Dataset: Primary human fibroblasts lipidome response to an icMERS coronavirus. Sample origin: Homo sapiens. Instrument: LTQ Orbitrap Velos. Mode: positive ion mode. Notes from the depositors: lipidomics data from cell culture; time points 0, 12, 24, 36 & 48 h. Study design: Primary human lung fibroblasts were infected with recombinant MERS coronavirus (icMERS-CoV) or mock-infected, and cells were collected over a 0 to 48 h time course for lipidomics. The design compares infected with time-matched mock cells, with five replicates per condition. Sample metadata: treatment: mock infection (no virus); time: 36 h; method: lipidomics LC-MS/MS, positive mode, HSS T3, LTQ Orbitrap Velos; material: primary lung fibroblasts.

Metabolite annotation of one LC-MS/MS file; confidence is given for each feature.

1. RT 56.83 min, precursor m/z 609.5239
91.054 : 33.0 (C7H7+)
93.070 : 42.3 (C7H9+)
95.085 : 81.4 (C7H11+)
97.065 : 23.2 (C6H9O+)
97.101 : 24.6 (C7H13+)
105.070 : 25.0 (C8H9+)
107.085 : 37.4 (C8H11+)
109.101 : 44.7 (C8H13+)
111.117 : 10.4 (C8H15+)
117.070 : 13.3 (C9H9+)
119.085 : 33.6 (C9H11+)
121.101 : 48.7 (C9H13+)
123.117 : 18.0 (C9H15+)
131.086 : 20.6 (C10H11+)
133.101 : 35.3 (C10H13+)
135.117 : 32.3 (C10H15+)
137.133 : 8.0 (C10H17+)
145.101 : 13.7 (C11H13+)
147.117 : 17.1 (C11H15+)
149.132 : 14.4 (C11H17+)
157.101 : 7.6 (C12H13+)
159.117 : 9.9 (C12H15+)
161.133 : 12.1 (C12H17+)
163.148 : 8.1 (C12H19+)
173.133 : 9.6 (C13H17+)
175.148 : 9.1 (C13H19+)
187.149 : 6.9 (C14H19+)
203.179 : 6.9 (C15H23+)
255.232 : 8.1 (C16H31O2+)
279.268 : 100.0 (C19H35O+)
285.221 : 12.4 (C20H29O+)
305.284 : 15.3 (C21H37O+)
311.236 : 7.6 (C22H31O+)
517.478 : 7.8 (C38H61+ loss of C3H8O3)
591.517 : 15.6
609.525 : 90.7 (precursor)
Call: Best ion formula, uncertain: C41H69O3+. Another ion of the same compound would help confirm this.

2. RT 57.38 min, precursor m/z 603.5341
91.054 : 2.6
93.070 : 23.9 (C7H9+)
95.085 : 91.1 (C7H11+)
96.088 : 2.1
97.065 : 3.9 (C6H9O+)
97.101 : 49.4 (C7H13+)
99.080 : 2.4
107.085 : 23.8 (C8H11+)
109.101 : 62.2 (C8H13+)
111.080 : 5.6 (C7H11O+)
111.117 : 26.9 (C8H15+)
113.096 : 3.7 (C7H13O+)
121.101 : 68.0 (C9H13+)
123.117 : 24.5 (C9H15+)
125.096 : 2.1
125.132 : 3.4
127.112 : 2.9
135.117 : 70.0 (C10H15+)
136.120 : 1.9
137.133 : 10.6 (C10H17+)
139.112 : 4.1 (C9H15O+)
149.133 : 36.2 (C11H17+)
151.148 : 11.2 (C11H19+)
153.128 : 10.0 (C10H17O+)
163.148 : 14.8 (C12H19+)
165.164 : 10.5 (C12H21+)
167.143 : 4.2 (C11H19O+)
177.164 : 5.8 (C13H21+)
179.180 : 2.2
181.159 : 2.0
191.180 : 4.7 (C14H23+)
205.196 : 3.1
247.242 : 29.1 (C18H31+)
265.253 : 61.4 (C18H33O+)
266.257 : 3.6
603.535 : 100.0 (precursor)
Call: C39H71O4+; most likely C39H72O5 as [M+H-H2O]+. No structure assigned. Class: Glycerolipids.

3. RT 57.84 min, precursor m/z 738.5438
91.054 : 8.7 (C7H7+)
93.070 : 6.9 (C7H9+)
95.085 : 9.1 (C7H11+)
97.065 : 2.9
105.070 : 7.8 (C8H9+)
107.086 : 6.7 (C8H11+)
109.101 : 4.1 (C8H13+)
117.070 : 5.5 (C9H9+)
119.086 : 14.3 (C9H11+)
121.101 : 8.0 (C9H13+)
123.080 : 2.4
123.117 : 2.4
129.055 : 10.6 (C6H9O3+)
131.086 : 7.6 (C10H11+)
133.101 : 10.2 (C10H13+)
135.117 : 4.5 (C10H15+)
143.086 : 2.4
145.101 : 4.1 (C11H13+)
147.117 : 5.9 (C11H15+)
157.101 : 5.6 (C12H13+)
159.117 : 2.9
161.133 : 4.4 (C12H17+)
171.117 : 5.0 (C13H15+)
175.148 : 4.0
184.074 : 14.3 (C5H15NO4P+)
185.077 : 6.3
185.133 : 4.0
186.078 : 6.0
189.164 : 2.1
203.180 : 19.0 (C15H23+)
269.226 : 8.1 (C20H29+)
280.300 : 23.9 (C19H38N+)
298.310 : 2.9
361.274 : 100.0 (C23H37O3+)
378.277 : 41.1 (C19H41NO4P+)
452.314 : 2.6
Call: Ion formula C42H77NO7P+; adduct and structure open. Class: Glycerophospholipids.

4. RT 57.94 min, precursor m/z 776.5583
91.054 : 8.6 (C7H7+)
93.070 : 8.4 (C7H9+)
95.085 : 8.2 (C7H11+)
105.070 : 8.2 (C8H9+)
107.085 : 6.1 (C8H11+)
109.101 : 3.8
117.070 : 3.9
119.086 : 9.3 (C9H11+)
121.101 : 6.6 (C9H13+)
129.070 : 2.0
131.086 : 6.8 (C10H11+)
133.101 : 7.9 (C10H13+)
135.117 : 2.9
143.086 : 2.0
145.101 : 5.3 (C11H13+)
147.117 : 4.6 (C11H15+)
157.101 : 2.3
159.117 : 3.0
161.132 : 2.4
171.117 : 2.2
173.132 : 2.1
184.073 : 20.0 (C5H15NO4P+)
185.077 : 2.6
198.089 : 3.8
292.300 : 18.2 (C20H38N+)
310.311 : 2.1
387.289 : 100.0 (C25H39O3+)
390.277 : 24.0 (C20H41NO4P+)
413.305 : 3.9
Call: Ion formula C45H79NO7P+; adduct and structure open. Class: Glycerophospholipids.

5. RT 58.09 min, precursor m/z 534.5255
236.238 : 2.7
238.253 : 4.9 (C16H32N+)
250.253 : 35.9 (C17H32N+)
252.269 : 12.7 (C17H34N+)
264.268 : 100.0 (C18H34N+)
268.263 : 6.4 (C17H34NO+)
270.279 : 2.0
278.284 : 3.3
282.279 : 18.6 (C18H36NO+)
Call: Lipid: Cer 35:1;O2 (C35H69NO3, [M+H-H2O]+).

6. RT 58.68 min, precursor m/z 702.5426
95.085 : 4.4 (C7H11+)
97.101 : 3.3
109.101 : 3.6
121.101 : 3.7
135.117 : 3.9
149.133 : 2.4
184.074 : 3.3
247.242 : 2.5
265.253 : 3.9
266.285 : 10.9 (C18H36N+)
292.300 : 2.8
313.274 : 27.7 (C19H37O3+)
339.289 : 100.0 (C21H39O3+)
340.293 : 2.1
364.261 : 15.3 (C18H39NO4P+)
390.277 : 4.0 (C20H41NO4P+)
Call: C39H77NO7P+; most likely C39H76NO7P as [M+H]+. No structure assigned. Class: Glycerophospholipids.

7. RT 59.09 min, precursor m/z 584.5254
242.248 : 5.4 (C15H32NO+)
256.264 : 7.9 (C16H34NO+)
270.278 : 11.2 (C17H36NO+)
282.315 : 5.1 (C19H40N+)
284.295 : 28.6 (C18H38NO+)
296.331 : 100.0 (C20H42N+)
299.318 : 22.6
310.310 : 9.6 (C20H40NO+)
311.257 : 6.8 (C19H35O3+)
312.328 : 8.6
313.275 : 5.1
328.320 : 8.1 (C20H42NO2+)
380.425 : 30.9 (C26H54N+)
394.442 : 14.1 (C27H56N+)
408.458 : 13.7 (C28H58N+)
410.434 : 5.8 (C27H56NO+)
422.472 : 8.5 (C29H60N+)
426.431 : 89.3 (C27H56NO2+)
436.488 : 7.7 (C30H62N+)
438.469 : 5.4 (C29H60NO+)
440.446 : 51.9 (C28H58NO2+)
450.504 : 5.4 (C31H64N+)
454.462 : 32.0 (C29H60NO2+)
464.518 : 7.9 (C32H66N+)
466.492 : 5.3
468.479 : 19.8 (C30H62NO2+)
478.538 : 7.6
482.493 : 22.1 (C31H64NO2+)
496.510 : 26.6 (C32H66NO2+ loss of C3H4O3)
506.567 : 9.9
510.524 : 33.1 (C33H68NO2+ loss of C2H2O3)
524.540 : 49.6
538.555 : 51.6
550.594 : 12.7
552.572 : 11.6
566.587 : 47.6
Call: Ion formula C35H70NO5+; adduct and structure open.

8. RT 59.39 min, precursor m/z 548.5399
252.269 : 12.8 (C17H34N+)
264.269 : 100.0 (C18H34N+)
282.279 : 20.3 (C18H36NO+)
284.295 : 2.1
Call: Head-group and chain ions give ceramide: Cer 18:1;O2/18:0, C36H71NO3, [M+H-H2O]+.

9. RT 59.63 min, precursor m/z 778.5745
91.054 : 4.7 (C7H7+)
93.070 : 5.2 (C7H9+)
95.085 : 5.5 (C7H11+)
105.070 : 3.9
107.085 : 3.9
109.101 : 2.7
117.070 : 2.3
119.086 : 5.2 (C9H11+)
121.101 : 4.1 (C9H13+)
131.086 : 4.3 (C10H11+)
133.101 : 4.3 (C10H13+)
135.117 : 3.2
145.101 : 3.0
147.117 : 2.9
159.117 : 2.2
294.316 : 11.7 (C20H40N+)
387.290 : 100.0 (C25H39O3+)
389.305 : 2.1
392.293 : 20.0 (C20H43NO4P+)
415.321 : 2.4
Call: Ion formula C45H81NO7P+; adduct and structure open.

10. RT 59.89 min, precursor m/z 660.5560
91.054 : 23.9 (C7H7+)
93.070 : 23.0 (C7H9+)
95.085 : 42.0 (C7H11+)
97.101 : 13.6 (C7H13+)
105.070 : 27.9 (C8H9+)
107.085 : 13.2 (C8H11+)
109.101 : 29.8 (C8H13+)
117.070 : 14.4 (C9H9+)
119.085 : 28.8 (C9H11+)
121.101 : 31.9 (C9H13+)
123.116 : 12.1 (C9H15+)
131.086 : 27.2 (C10H11+)
133.101 : 27.3 (C10H13+)
135.117 : 26.4 (C10H15+)
143.085 : 8.8 (C11H11+)
145.101 : 22.9 (C11H13+)
147.117 : 10.7 (C11H15+)
149.133 : 11.4 (C11H17+)
157.102 : 10.1 (C12H13+)
159.116 : 10.4 (C12H15+)
161.133 : 14.4 (C12H17+)
163.149 : 9.2 (C12H19+)
171.117 : 13.0 (C13H15+)
173.132 : 9.2 (C13H17+)
175.149 : 11.2 (C13H19+)
187.149 : 10.1 (C14H19+)
189.164 : 10.0 (C14H21+)
199.149 : 8.6 (C15H19+)
201.164 : 8.4 (C15H21+)
203.179 : 29.5 (C15H23+)
269.226 : 21.3 (C20H29+)
287.237 : 15.0 (C20H31O+)
313.274 : 37.9 (C19H37O3+)
339.289 : 100.0 (C21H39O3+)
361.272 : 8.5
387.284 : 11.4
Call: Best ion formula, uncertain: C41H74NO5+.

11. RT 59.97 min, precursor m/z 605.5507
93.070 : 3.9 (C7H9+)
95.085 : 33.3 (C7H11+)
96.089 : 1.4
97.101 : 17.9 (C7H13+)
99.080 : 0.8
107.086 : 4.1 (C8H11+)
109.101 : 24.6 (C8H13+)
110.105 : 0.8
111.081 : 0.9
111.117 : 11.4 (C8H15+)
121.101 : 13.7 (C9H13+)
123.117 : 13.0 (C9H15+)
125.132 : 2.1 (C9H17+)
127.112 : 1.0
135.117 : 14.5 (C10H15+)
136.120 : 0.8
137.133 : 6.6 (C10H17+)
139.112 : 0.9
149.133 : 7.6 (C11H17+)
151.148 : 4.4 (C11H19+)
153.128 : 2.5 (C10H17O+)
163.148 : 3.3 (C12H19+)
165.164 : 3.8 (C12H21+)
167.143 : 0.8
177.164 : 1.4 (C13H21+)
179.180 : 1.3 (C13H23+)
191.180 : 1.0
247.242 : 8.3 (C18H31+)
248.246 : 0.8
249.258 : 2.3 (C18H33+)
264.269 : 0.9
265.253 : 20.3 (C18H33O+)
266.256 : 1.9
267.268 : 7.9 (C18H35O+)
268.272 : 0.8
605.551 : 100.0 (precursor)
Call: C39H73O4+; most likely C39H74O5 as [M+H-H2O]+. No structure assigned.

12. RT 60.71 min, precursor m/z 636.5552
92.088 : 3.4
96.068 : 3.8
124.160 : 4.0
144.142 : 3.9
184.074 : 18.1 (C9H12O4+•)
281.246 : 4.9
283.263 : 100.0 (C18H35O2+)
309.278 : 62.2 (C20H37O2+)
311.295 : 5.3 (C20H39O2+)
313.275 : 7.9
352.391 : 4.1
438.369 : 4.5
609.603 : 3.9
Call: Best ion formula, uncertain: C39H74NO5+.

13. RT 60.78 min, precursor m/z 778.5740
91.054 : 5.3 (C7H7+)
93.070 : 5.4 (C7H9+)
95.085 : 4.8 (C7H11+)
105.070 : 4.3 (C8H9+)
107.086 : 4.1 (C8H11+)
109.101 : 2.4
117.070 : 2.4
119.086 : 5.7 (C9H11+)
121.101 : 4.1 (C9H13+)
131.086 : 4.1 (C10H11+)
133.101 : 4.5 (C10H13+)
135.117 : 2.0
145.101 : 3.5
147.117 : 2.6
159.117 : 2.3
184.074 : 2.9
294.316 : 13.2 (C20H40N+)
387.290 : 100.0 (C25H39O3+)
392.293 : 22.9 (C20H43NO4P+)
Call: Ion formula C45H81NO7P+; adduct and structure open.

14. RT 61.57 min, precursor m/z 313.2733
93.069 : 0.8
95.085 : 26.0 (C7H11+)
97.101 : 8.4 (C7H13+)
103.075 : 4.6 (C5H11O2+)
109.101 : 19.2 (C8H13+)
111.117 : 2.1 (C8H15+)
117.091 : 2.4 (C6H13O2+)
123.117 : 8.2 (C9H15+)
125.096 : 0.9
125.132 : 1.1 (C9H17+)
131.107 : 1.5 (C7H15O2+)
135.117 : 1.2 (C10H15+)
137.133 : 3.2 (C10H17+)
139.112 : 0.9
145.122 : 1.0 (C8H17O2+)
149.132 : 0.8
151.148 : 1.2 (C11H19+)
153.127 : 0.7
159.138 : 1.1 (C9H19O2+)
163.147 : 0.6
165.164 : 0.9
173.154 : 1.2 (C10H21O2+)
187.170 : 1.4 (C11H23O2+)
201.185 : 0.7
219.212 : 0.6
221.227 : 1.5 (C16H29+ loss of C3H8O3)
239.237 : 5.1 (C16H31O+ loss of C3H6O2)
257.248 : 21.0 (C16H33O2+ loss of C3H4O)
313.274 : 100.0 (precursor)
Call: Ion formula C19H37O3+; adduct and structure open.

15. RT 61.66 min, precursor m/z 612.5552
221.084 : 2.4
264.268 : 100.0 (C18H34N+)
268.300 : 2.1
283.263 : 3.1
296.331 : 5.1 (C20H42N+)
313.274 : 12.5 (C19H37O3+)
324.361 : 2.2
339.289 : 14.0 (C21H39O3+)
355.070 : 4.4
356.073 : 2.2
357.067 : 6.6
426.430 : 2.1
440.447 : 4.0
454.461 : 4.4 (C29H60NO2+)
468.478 : 4.1 (C30H62NO2+)
482.492 : 5.9 (C31H64NO2+)
496.508 : 6.3 (C32H66NO2+)
510.525 : 6.5 (C33H68NO2+)
524.540 : 5.9 (C34H70NO2+ loss of C3H4O3)
538.556 : 2.3
577.517 : 7.5 (C37H69O4+ loss of H2O + NH3)
594.623 : 5.3
Call: Ion formula C37H74NO5+; adduct and structure open.

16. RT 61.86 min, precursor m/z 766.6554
252.269 : 12.2 (C17H34N+)
264.268 : 100.0 (C18H34N+)
265.272 : 6.3
282.279 : 12.0 (C18H36NO+)
340.357 : 2.9
586.593 : 2.4
588.608 : 4.8 (C40H78NO+)
604.604 : 3.2
Call: C46H88NO7+; most likely C46H89NO8 as [M+H-H2O]+. No structure assigned.

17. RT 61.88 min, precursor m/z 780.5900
91.054 : 2.4
93.070 : 3.9
95.085 : 4.6 (C7H11+)
105.070 : 2.9
107.085 : 3.4
109.101 : 2.5
119.086 : 3.2
121.101 : 4.6 (C9H13+)
133.101 : 2.7
135.117 : 3.3
147.117 : 2.1
294.315 : 10.6 (C20H40N+)
389.305 : 100.0 (C25H41O3+)
392.292 : 19.1 (C20H43NO4P+)
Call: Ion formula C45H83NO7P+; adduct and structure open.

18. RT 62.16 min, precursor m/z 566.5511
282.280 : 100.0 (C18H36NO+)
283.283 : 15.5
300.290 : 26.0 (C18H38NO2+)
301.294 : 4.2
310.311 : 76.0 (C20H40NO+)
311.316 : 12.8
328.321 : 18.4 (C20H42NO2+)
329.325 : 3.1
Call: C36H72NO3+; most likely C36H71NO3 as [M+H]+. No structure assigned. Class: Fatty Acyls.
Chance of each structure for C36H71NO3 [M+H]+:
- N-hexadecanoyl-N-(2-hydroxyethyl)octadecanamide, CCCCCCCCCCCCCCCCCC(=O)N(CCO)C(=O)CCCCCCCCCCCCCCC (0.06)
- CCCCCCCCCCCCCCCCCC(=O)NCCOC(=O)CCCCCCCCCCCCCCC (in silico) (0.03)
- CCCCCCCCCCCCCCCCCC(=O)OCCNC(=O)CCCCCCCCCCCCCCC (in silico) (0.03)
- other (0.88)
